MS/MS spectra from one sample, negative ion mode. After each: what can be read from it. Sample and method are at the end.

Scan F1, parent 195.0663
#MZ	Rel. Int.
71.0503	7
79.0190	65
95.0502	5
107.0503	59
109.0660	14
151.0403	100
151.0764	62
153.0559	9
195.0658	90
Ion C10H11O4-, likely [M-H]- of C10H12O4; structure open.
Structure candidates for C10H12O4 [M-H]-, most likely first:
CC(=O)C(C)c1cc(O)c(C)c(=O)o1 (in silico) (9%)
Cc1oc(=O)cc2c1CC(O)C(C)O2 (6%)
not listed (85%)
Fragment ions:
71.0503 = C4H7O-
79.0190 = C5H3O-
95.0502 = C6H7O-
107.0503 = C7H7O- (loss of C3H4O3)
109.0660 = C7H9O- (loss of C3H2O3)
151.0403 = C8H7O3- (loss of C2H4O)
151.0764 = C9H11O2- (loss of CO2)
153.0559 = C8H9O3- (loss of C2H2O)
195.0658 = precursor

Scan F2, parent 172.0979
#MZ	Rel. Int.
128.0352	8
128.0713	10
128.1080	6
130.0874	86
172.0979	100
Ion C8H14NO3-, likely [M-H]- of C8H15NO3; structure open.
Structure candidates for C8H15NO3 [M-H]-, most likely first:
N-acetyl-l-leucine, CC(=O)NC(CC(C)C)C(=O)O (31%)
N-Acetyl-allo-isoleucine, CCC(C)C(NC(C)=O)C(=O)O (7%)
N-acetyl-d-norleucine, CCCCC(NC(C)=O)C(=O)O (4%)
not listed (58%)
Fragment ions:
128.0352 = C5H6NO3- (loss of C3H8)
128.0713 = C6H10NO2- (loss of C2H4O)
128.1080 = C7H14NO- (loss of CO2)
130.0874 = C6H12NO2- (loss of C2H2O)
172.0979 = precursor

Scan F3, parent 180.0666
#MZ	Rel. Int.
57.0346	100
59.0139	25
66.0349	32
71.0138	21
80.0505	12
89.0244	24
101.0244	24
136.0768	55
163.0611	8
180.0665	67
The ion is C9H10NO3-.
Fragment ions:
57.0346 = C3H5O-
59.0139 = C2H3O2-
66.0349 = C4H4N-
71.0138 = C3H3O2-
80.0505 = C5H6N-
89.0244 = C3H5O3- (loss of C6H5N)
101.0244 = C4H5O3- (loss of C5H5N)
136.0768 = C8H10NO- (loss of CO2)
180.0665 = precursor

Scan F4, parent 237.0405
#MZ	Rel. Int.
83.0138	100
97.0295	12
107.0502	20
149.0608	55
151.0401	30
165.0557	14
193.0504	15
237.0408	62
Ion C11H9O6-, likely [M-H]- of C11H10O6; structure open.
Structure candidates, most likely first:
4-[(Z)-but-2-enoyl]oxy-2,6-dihydroxybenzoic acid, CC=CC(=O)Oc1cc(O)c(C(=O)O)c(O)c1 as [M-H]- (14%)
Convolvulanic acid A, COc1c(C)cc(C(=O)O)c2c1C(=O)OC2O as [M-H]- (7%)
Anemonin, O=C1C=CC2(CCC23C=CC(=O)O3)O1 as [M+HCOO]- (5%)
not listed (74%)
Fragment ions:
83.0138 = C4H3O2-
97.0295 = C5H5O2-
107.0502 = C7H7O-
149.0608 = C9H9O2- (loss of C2O4)
151.0401 = C8H7O3- (loss of C3H2O3)
165.0557 = C9H9O3- (loss of C2O3)
193.0504 = C10H9O4- (loss of CO2)
237.0408 = precursor

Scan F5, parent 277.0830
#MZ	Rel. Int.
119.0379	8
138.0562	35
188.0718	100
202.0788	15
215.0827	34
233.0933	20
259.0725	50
Ion C13H13N2O5-, likely [M-H]- of C13H14N2O5; structure open.
Structure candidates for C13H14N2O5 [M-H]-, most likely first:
2-(7-amino-3-oxo-1H-isoindol-2-yl)pentanedioic acid, Nc1cccc2c1CN(C(CCC(=O)O)C(=O)O)C2=O (42%)
not listed (58%)
Fragment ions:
138.0562 = C7H8NO2-
188.0718 = C11H10NO2- (loss of C2H3NO3)
215.0827 = C12H11N2O2- (loss of CH2O3)
233.0933 = C12H13N2O3- (loss of CO2)
259.0725 = C13H11N2O4- (loss of H2O)

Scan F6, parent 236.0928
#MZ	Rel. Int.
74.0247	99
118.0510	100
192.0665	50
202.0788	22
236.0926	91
C12H15NO4, seen as [M-H]-; assigned to phenylacetylthreonine, CC(O)C(NC(=O)Cc1ccccc1)C(=O)O.
Structure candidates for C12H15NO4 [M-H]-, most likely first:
phenylacetylthreonine, CC(O)C(NC(=O)Cc1ccccc1)C(=O)O (93%)
not listed (7%)
Fragment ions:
74.0247 = C2H4NO2- glycinate
118.0510 = C4H8NO3- (piece *NC(C(=O)O)C(C)O)
192.0665 = C10H10NO3- (loss of C2H4O)
236.0926 = precursor

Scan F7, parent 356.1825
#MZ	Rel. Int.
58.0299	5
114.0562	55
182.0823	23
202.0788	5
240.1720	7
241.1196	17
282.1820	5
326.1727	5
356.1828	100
The ion is C16H26N3O6-.
Fragment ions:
58.0299 = C2H4NO-
114.0562 = C5H8NO2-
182.0823 = C9H12NO3-
240.1720 = C12H22N3O2-
241.1196 = C11H17N2O4-
282.1820 = C14H24N3O3- (loss of C2H2O3)
326.1727 = C15H24N3O5- (loss of CH2O)
356.1828 = precursor

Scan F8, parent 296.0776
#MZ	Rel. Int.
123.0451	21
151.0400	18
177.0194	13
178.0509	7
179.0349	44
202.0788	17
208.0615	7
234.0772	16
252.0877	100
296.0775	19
Ion C13H14NO7-, likely [M-H]- of C13H15NO7; structure open.
Fragment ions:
123.0451 = C7H7O2-
151.0400 = C8H7O3-
177.0194 = C9H5O4-
178.0509 = C9H8NO3-
179.0349 = C9H7O4-
208.0615 = C10H10NO4- (loss of C3H4O3)
234.0772 = C12H12NO4- (loss of CH2O3)
252.0877 = C12H14NO5- (loss of CO2)
296.0775 = precursor

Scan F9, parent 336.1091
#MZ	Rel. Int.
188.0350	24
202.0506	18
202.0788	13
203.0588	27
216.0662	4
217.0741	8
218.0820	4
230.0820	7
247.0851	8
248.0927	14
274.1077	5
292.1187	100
Ion C16H18NO7-, likely [M-H]- of C16H19NO7; structure open.
Fragment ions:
188.0350 = C10H6NO3-
202.0506 = C11H8NO3-
203.0588 = C11H9NO3-•
216.0662 = C12H10NO3-
218.0820 = C12H12NO3-
230.0820 = C13H12NO3-
248.0927 = C13H14NO4- (loss of C3H4O3)
274.1077 = C15H16NO4- (loss of CH2O3)
292.1187 = C15H18NO5- (loss of CO2)

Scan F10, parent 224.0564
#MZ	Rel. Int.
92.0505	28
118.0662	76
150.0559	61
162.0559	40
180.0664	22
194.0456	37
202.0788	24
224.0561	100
Ion C10H10NO5-, likely [M-H]- of C10H11NO5; structure open.
Fragment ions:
92.0505 = C6H6N-
118.0662 = C8H8N-
150.0559 = C8H8NO2- (loss of C2H2O3)
162.0559 = C9H8NO2- (loss of CH2O3)
180.0664 = C9H10NO3- (loss of CO2)
194.0456 = C9H8NO4- (loss of CH2O)
224.0561 = precursor

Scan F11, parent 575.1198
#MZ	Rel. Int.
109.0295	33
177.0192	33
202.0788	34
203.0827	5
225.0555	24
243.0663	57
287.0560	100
The ion is C30H23O12-.
Fragment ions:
109.0295 = C6H5O2-
177.0192 = C9H5O4-
225.0555 = C14H9O3-
243.0663 = C14H11O4-
287.0560 = C15H11O6-

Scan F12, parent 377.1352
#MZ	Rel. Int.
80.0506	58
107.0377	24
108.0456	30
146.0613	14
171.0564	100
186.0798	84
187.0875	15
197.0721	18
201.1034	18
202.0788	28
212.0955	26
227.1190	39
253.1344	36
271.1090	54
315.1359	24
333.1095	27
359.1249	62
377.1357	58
Best ion formula, uncertain: C18H21N2O7-.
Fragment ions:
80.0506 = C5H6N-
107.0377 = C6H5NO-•
108.0456 = C6H6NO-
146.0613 = C9H8NO-
171.0564 = C10H7N2O-
186.0798 = C11H10N2O-•
187.0875 = C11H11N2O-
197.0721 = C12H9N2O-
201.1034 = C12H13N2O-
212.0955 = C13H12N2O-•
227.1190 = C14H15N2O-
253.1344 = C16H17N2O-
271.1090 = C15H15N2O3-
315.1359 = C17H19N2O4- (loss of CH2O3)
333.1095 = C16H17N2O6- (loss of C2H4O)
359.1249 = C18H19N2O6- (loss of H2O)
377.1357 = precursor
